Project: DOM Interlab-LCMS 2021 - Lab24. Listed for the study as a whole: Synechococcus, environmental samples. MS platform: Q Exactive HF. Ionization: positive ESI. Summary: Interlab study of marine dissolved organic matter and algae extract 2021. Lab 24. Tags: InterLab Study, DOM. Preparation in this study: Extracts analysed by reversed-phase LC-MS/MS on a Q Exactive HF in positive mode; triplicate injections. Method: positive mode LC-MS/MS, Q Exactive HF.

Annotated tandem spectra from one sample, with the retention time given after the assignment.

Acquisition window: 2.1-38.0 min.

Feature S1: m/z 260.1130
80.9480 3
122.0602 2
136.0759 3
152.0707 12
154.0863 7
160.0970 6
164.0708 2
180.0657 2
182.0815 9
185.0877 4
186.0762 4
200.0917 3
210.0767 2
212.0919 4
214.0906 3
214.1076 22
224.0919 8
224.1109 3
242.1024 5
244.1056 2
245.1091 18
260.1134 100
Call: C11H18NO6+; most likely C11H17NO6 as [M+H]+. No structure assigned. Eluted at 5.0 min.
Peaks:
  m/z 260.1134 precursor
  m/z 242.1024 C11H16NO5+ (loss of H2O)
  m/z 224.0919 C11H14NO4+ (loss of 2 H2O)
  m/z 214.1076 C10H16NO4+ (loss of CH2O2)
  m/z 212.0919 C10H14NO4+ (loss of CH4O2)
  m/z 210.0767 C10H12NO4+ (loss of CH6O2)
  m/z 200.0917 C9H14NO4+ (loss of C2H4O2)
  m/z 186.0762 C8H12NO4+ (loss of C3H6O2)
  m/z 182.0815 C9H12NO3+ (loss of C2H6O3)
  m/z 180.0657 C9H10NO3+ (loss of C2H8O3)
  m/z 164.0708 C9H10NO2+ (loss of C2H8O4)
  m/z 160.0970 C7H14NO3+
  m/z 154.0863 C8H12NO2+
  m/z 152.0707 C8H10NO2+
  m/z 136.0759 C8H10NO+
  m/z 122.0602 C7H8NO+

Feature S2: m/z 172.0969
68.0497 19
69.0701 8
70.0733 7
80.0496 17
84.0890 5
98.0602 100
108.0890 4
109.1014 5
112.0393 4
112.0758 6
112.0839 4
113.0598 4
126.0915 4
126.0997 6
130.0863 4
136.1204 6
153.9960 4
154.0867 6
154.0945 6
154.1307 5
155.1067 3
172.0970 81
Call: The ion is C8H14NO3+. Eluted at 6.3 min.
Peaks:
  m/z 172.0970 precursor
  m/z 154.0867 C8H12NO2+ (loss of H2O)
  m/z 112.0758 C6H10NO+ (loss of C2H4O2)
  m/z 98.0602 C5H8NO+ (loss of C3H6O2)
  m/z 80.0496 C5H6N+ (loss of C3H8O3)
  m/z 69.0701 C5H9+
  m/z 68.0497 C4H6N+

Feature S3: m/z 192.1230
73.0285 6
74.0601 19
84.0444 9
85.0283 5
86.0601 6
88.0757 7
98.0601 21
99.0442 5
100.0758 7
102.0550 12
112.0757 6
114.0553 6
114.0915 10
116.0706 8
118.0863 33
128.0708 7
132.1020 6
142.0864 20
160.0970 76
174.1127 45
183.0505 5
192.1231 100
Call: C8H18NO4+; most likely C8H17NO4 as [M+H]+. No structure assigned. Eluted at 3.3 min.
Peaks:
  m/z 192.1231 precursor
  m/z 174.1127 C8H16NO3+ (loss of H2O)
  m/z 160.0970 C7H14NO3+ (loss of CH4O)
  m/z 142.0864 C7H12NO2+ (loss of CH6O2)
  m/z 132.1020 C6H14NO2+ (loss of C2H4O2)
  m/z 128.0708 C6H10NO2+ (loss of C2H8O2)
  m/z 118.0863 C5H12NO2+ (loss of C3H6O2)
  m/z 116.0706 C5H10NO2+ (loss of C3H8O2)
  m/z 114.0915 C6H12NO+ (loss of C2H6O3)
  m/z 114.0553 C5H8NO2+ (loss of C3H10O2)
  m/z 112.0757 C6H10NO+ (loss of C2H8O3)
  m/z 102.0550 C4H8NO2+ (loss of C4H10O2)
  m/z 100.0758 C5H10NO+ (loss of C3H8O3)
  m/z 99.0442 C5H7O2+ (loss of C3H11NO2)
  m/z 98.0601 C5H8NO+ (loss of C3H10O3)
  m/z 88.0757 C4H10NO+
  m/z 86.0601 C4H8NO+
  m/z 85.0283 C4H5O2+
  m/z 84.0444 C4H6NO+
  m/z 74.0601 C3H8NO+
  m/z 73.0285 C3H5O2+

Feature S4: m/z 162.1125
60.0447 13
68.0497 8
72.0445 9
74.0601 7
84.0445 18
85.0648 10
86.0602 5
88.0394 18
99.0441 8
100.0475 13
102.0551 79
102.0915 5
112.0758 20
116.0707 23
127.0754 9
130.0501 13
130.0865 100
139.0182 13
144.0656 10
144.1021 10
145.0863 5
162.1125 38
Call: The ion is C7H16NO3+. Eluted at 6.4 min.
Peaks:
  m/z 162.1125 precursor
  m/z 145.0863 C7H13O3+ (loss of NH3)
  m/z 144.1021 C7H14NO2+ (loss of H2O)
  m/z 130.0865 C6H12NO2+ (loss of CH4O)
  m/z 127.0754 C7H11O2+ (loss of H2O + NH3)
  m/z 116.0707 C5H10NO2+ (loss of C2H6O)
  m/z 112.0758 C6H10NO+ (loss of CH6O2)
  m/z 102.0915 C5H12NO+ (loss of C2H4O2)
  m/z 102.0551 C4H8NO2+ (loss of C3H8O)
  m/z 99.0441 C5H7O2+ (loss of C2H9NO)
  m/z 88.0394 C3H6NO2+ (loss of C4H10O)
  m/z 86.0602 C4H8NO+ (loss of C3H8O2)
  m/z 85.0648 C5H9O+ (loss of C2H7NO2)
  m/z 84.0445 C4H6NO+ (loss of C3H10O2)
  m/z 74.0601 C3H8NO+ (loss of C4H8O2)
  m/z 72.0445 C3H6NO+ (loss of C4H10O2)
  m/z 68.0497 C4H6N+ (loss of C3H10O3)
  m/z 60.0447 C2H6NO+

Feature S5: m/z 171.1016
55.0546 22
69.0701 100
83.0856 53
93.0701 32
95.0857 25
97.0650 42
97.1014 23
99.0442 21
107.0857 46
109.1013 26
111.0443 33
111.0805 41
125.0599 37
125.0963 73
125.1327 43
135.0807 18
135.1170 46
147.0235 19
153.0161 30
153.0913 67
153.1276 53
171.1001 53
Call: The ion is C9H15O3+. Eluted at 6.3 min.
Peaks:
  m/z 171.1001 precursor
  m/z 153.0913 C9H13O2+ (loss of H2O)
  m/z 135.0807 C9H11O+ (loss of 2 H2O)
  m/z 125.0963 C8H13O+ (loss of CH2O2)
  m/z 125.0599 C7H9O2+ (loss of C2H6O)
  m/z 111.0805 C7H11O+ (loss of C2H4O2)
  m/z 111.0443 C6H7O2+ (loss of C3H8O)
  m/z 109.1013 C8H13+ (loss of CH2O3)
  m/z 107.0857 C8H11+ (loss of CH2O2 + H2O)
  m/z 99.0442 C5H7O2+ (loss of C4H8O)
  m/z 97.1014 C7H13+ (loss of C2H2O3)
  m/z 97.0650 C6H9O+ (loss of C3H6O2)
  m/z 95.0857 C7H11+ (loss of C2H4O3)
  m/z 93.0701 C7H9+ (loss of C2H6O3)
  m/z 83.0856 C6H11+ (loss of C3H4O3)
  m/z 69.0701 C5H9+
  m/z 55.0546 C4H7+

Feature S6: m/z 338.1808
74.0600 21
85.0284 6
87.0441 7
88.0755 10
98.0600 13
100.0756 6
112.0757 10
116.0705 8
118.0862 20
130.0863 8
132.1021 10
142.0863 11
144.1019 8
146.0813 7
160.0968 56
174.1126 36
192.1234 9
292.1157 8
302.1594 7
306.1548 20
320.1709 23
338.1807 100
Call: The ion is C14H28NO8+. Eluted at 6.4 min.
Peaks:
  m/z 338.1807 precursor
  m/z 320.1709 C14H26NO7+ (loss of H2O)
  m/z 306.1548 C13H24NO7+ (loss of CH4O)
  m/z 302.1594 C14H24NO6+ (loss of 2 H2O)
  m/z 192.1234 C8H18NO4+
  m/z 174.1126 C8H16NO3+
  m/z 160.0968 C7H14NO3+
  m/z 146.0813 C6H12NO3+
  m/z 144.1019 C7H14NO2+
  m/z 142.0863 C7H12NO2+
  m/z 132.1021 C6H14NO2+
  m/z 130.0863 C6H12NO2+
  m/z 118.0862 C5H12NO2+
  m/z 116.0705 C5H10NO2+
  m/z 112.0757 C6H10NO+
  m/z 100.0756 C5H10NO+
  m/z 98.0600 C5H8NO+
  m/z 88.0755 C4H10NO+
  m/z 87.0441 C4H7O2+
  m/z 85.0284 C4H5O2+
  m/z 74.0600 C3H8NO+

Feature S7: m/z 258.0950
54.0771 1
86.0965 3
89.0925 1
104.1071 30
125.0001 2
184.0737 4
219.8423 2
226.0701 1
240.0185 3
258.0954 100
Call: The ion is C9H17NNaO6+. This ion alone may not settle the call. Eluted at 3.4 min.
Peaks:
  m/z 258.0954 precursor
  m/z 184.0737 C9H12O4+•
  m/z 104.1071 C5H14NO+
  m/z 86.0965 C5H12N+

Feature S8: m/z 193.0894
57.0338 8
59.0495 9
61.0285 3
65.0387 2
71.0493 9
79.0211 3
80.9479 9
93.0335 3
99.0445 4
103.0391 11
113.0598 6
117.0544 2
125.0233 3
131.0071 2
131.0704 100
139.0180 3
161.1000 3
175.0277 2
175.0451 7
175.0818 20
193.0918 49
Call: Tentative composition C8H17O3S+. Eluted at 5.6 min.
Peaks:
  m/z 193.0918 precursor
  m/z 131.0704 C6H11O3+ (loss of C2H6S)
  m/z 113.0598 C6H9O2+ (loss of C2H8OS)
  m/z 103.0391 C4H7O3+ (loss of C4H10S)
  m/z 99.0445 C5H7O2+ (loss of C3H10OS)
  m/z 71.0493 C4H7O+
  m/z 59.0495 C3H7O+
  m/z 57.0338 C3H5O+

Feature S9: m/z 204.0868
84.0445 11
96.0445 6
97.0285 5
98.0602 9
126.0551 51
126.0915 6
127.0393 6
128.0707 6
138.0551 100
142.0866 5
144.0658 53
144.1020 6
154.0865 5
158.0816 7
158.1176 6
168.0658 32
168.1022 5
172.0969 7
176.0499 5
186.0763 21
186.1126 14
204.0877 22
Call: The ion is C8H14NO5+. Eluted at 6.4 min.
Peaks:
  m/z 204.0877 precursor
  m/z 186.0763 C8H12NO4+ (loss of H2O)
  m/z 168.0658 C8H10NO3+ (loss of 2 H2O)
  m/z 158.0816 C7H12NO3+ (loss of CH2O2)
  m/z 144.0658 C6H10NO3+ (loss of C2H4O2)
  m/z 142.0866 C7H12NO2+ (loss of CH2O3)
  m/z 138.0551 C7H8NO2+ (loss of CH6O3)
  m/z 128.0707 C6H10NO2+ (loss of C2H4O3)
  m/z 127.0393 C6H7O3+ (loss of C2H7NO2)
  m/z 126.0915 C7H12NO+ (loss of CH2O4)
  m/z 126.0551 C6H8NO2+ (loss of C2H6O3)
  m/z 98.0602 C5H8NO+
  m/z 97.0285 C5H5O2+
  m/z 96.0445 C5H6NO+
  m/z 84.0445 C4H6NO+

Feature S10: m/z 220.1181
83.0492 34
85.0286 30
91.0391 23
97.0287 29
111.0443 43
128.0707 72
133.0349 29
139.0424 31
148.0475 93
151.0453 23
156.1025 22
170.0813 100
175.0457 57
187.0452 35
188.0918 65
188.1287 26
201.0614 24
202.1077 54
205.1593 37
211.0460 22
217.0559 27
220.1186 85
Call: C9H18NO5+; most likely C9H17NO5 as [M+H]+. No structure assigned. Likely class: Organooxygen compounds. Eluted at 4.2 min.
Peaks:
  m/z 220.1186 precursor
  m/z 202.1077 C9H16NO4+ (loss of H2O)
  m/z 188.0918 C8H14NO4+ (loss of CH4O)
  m/z 170.0813 C8H12NO3+ (loss of CH6O2)
  m/z 156.1025 C8H14NO2+ (loss of CH2O2 + H2O)
  m/z 128.0707 C6H10NO2+ (loss of C3H8O3)
  m/z 111.0443 C6H7O2+
  m/z 97.0287 C5H5O2+
  m/z 91.0391 C3H7O3+
  m/z 85.0286 C4H5O2+
  m/z 83.0492 C5H7O+

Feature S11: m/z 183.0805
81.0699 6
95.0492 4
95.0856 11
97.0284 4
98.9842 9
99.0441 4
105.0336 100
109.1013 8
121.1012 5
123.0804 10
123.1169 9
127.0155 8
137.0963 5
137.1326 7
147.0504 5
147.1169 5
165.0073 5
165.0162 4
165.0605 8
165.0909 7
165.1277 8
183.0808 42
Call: C13H11O+; most likely C13H10O as [M+H]+. No structure assigned. Eluted at 3.5 min.
Peaks:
  m/z 183.0808 precursor
  m/z 105.0336 C7H5O+ (loss of C6H6)
  m/z 95.0492 C6H7O+ (loss of C7H4)
Structure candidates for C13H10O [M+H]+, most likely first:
  36% Benzophenone, O=C(c1ccccc1)c1ccccc1
  64% other

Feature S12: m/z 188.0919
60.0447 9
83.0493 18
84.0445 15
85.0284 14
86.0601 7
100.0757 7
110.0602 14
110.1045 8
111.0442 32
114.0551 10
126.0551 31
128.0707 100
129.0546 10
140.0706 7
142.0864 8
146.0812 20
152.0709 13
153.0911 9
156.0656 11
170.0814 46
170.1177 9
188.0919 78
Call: The ion is C8H14NO4+. Likely class: Organooxygen compounds. Possibly formed in the source. Eluted at 6.4 min.
Peaks:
  m/z 188.0919 precursor
  m/z 170.0814 C8H12NO3+ (loss of H2O)
  m/z 156.0656 C7H10NO3+ (loss of CH4O)
  m/z 152.0709 C8H10NO2+ (loss of 2 H2O)
  m/z 146.0812 C6H12NO3+ (loss of C2H2O)
  m/z 142.0864 C7H12NO2+ (loss of CH2O2)
  m/z 140.0706 C7H10NO2+ (loss of CH4O2)
  m/z 129.0546 C6H9O3+ (loss of C2H5NO)
  m/z 128.0707 C6H10NO2+ (loss of C2H4O2)
  m/z 126.0551 C6H8NO2+ (loss of C2H6O2)
  m/z 114.0551 C5H8NO2+ (loss of C3H6O2)
  m/z 111.0442 C6H7O2+ (loss of C2H7NO2)
  m/z 110.0602 C6H8NO+ (loss of C2H6O3)
  m/z 100.0757 C5H10NO+ (loss of C3H4O3)
  m/z 86.0601 C4H8NO+
  m/z 85.0284 C4H5O2+
  m/z 84.0445 C4H6NO+
  m/z 83.0493 C5H7O+
  m/z 60.0447 C2H6NO+
